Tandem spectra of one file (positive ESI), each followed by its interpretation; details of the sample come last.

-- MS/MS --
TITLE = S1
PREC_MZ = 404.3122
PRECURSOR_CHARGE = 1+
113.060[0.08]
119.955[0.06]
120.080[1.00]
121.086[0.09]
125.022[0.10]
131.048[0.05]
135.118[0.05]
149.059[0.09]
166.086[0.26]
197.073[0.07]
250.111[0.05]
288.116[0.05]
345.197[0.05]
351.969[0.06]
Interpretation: [M+H]+ of C25H41NO3: Phe-C16:0, CCCCCCCCCCCCCCCC(=O)NC(Cc1ccccc1)C(=O)O, or an isomer much like it. tR 587 s.
Chance of each structure for C25H41NO3 [M+H]+: Phe-C16:0, CCCCCCCCCCCCCCCC(=O)NC(Cc1ccccc1)C(=O)O, p=0.92; not listed, p=0.08
Fragment ions: m/z 113.060 C6H9O2+; m/z 120.080 C8H10N+; m/z 125.022 C6H5O3+; m/z 131.048 C9H7O+; m/z 135.118 C10H15+; m/z 149.059 C9H9O2+; m/z 166.086 C9H12NO2+

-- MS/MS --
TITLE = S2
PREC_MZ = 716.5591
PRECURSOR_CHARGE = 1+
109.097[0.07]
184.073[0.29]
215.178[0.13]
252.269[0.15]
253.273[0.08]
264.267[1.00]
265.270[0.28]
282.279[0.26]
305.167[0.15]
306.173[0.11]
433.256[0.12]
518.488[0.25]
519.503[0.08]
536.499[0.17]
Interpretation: Ion C40H78NO9+, likely [M+H]+ of C40H77NO9; structure open. tR 781 s.
Fragment ions: m/z 215.178 C16H23+; m/z 252.269 C17H34N+; m/z 264.267 C18H34N+; m/z 282.279 C18H36NO+; m/z 306.173 C17H24NO4+; m/z 518.488 C34H64NO2+; m/z 536.499 C34H66NO3+

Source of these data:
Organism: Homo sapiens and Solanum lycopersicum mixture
MS platform: maXis
Preparation in this study: Extraction in 70/30 MeOH/water, Oasis HLB SPE, resuspension with amitriptyline internal standard. UHPLC on Kinetex C18 or C18 polar columns, Maxis II qTOF, positive mode, triplicate injections.
Extract: 70/30 methanol/water, SPE Oasis HLB
Material: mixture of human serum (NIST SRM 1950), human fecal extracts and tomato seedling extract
Serum percent: 50
Study: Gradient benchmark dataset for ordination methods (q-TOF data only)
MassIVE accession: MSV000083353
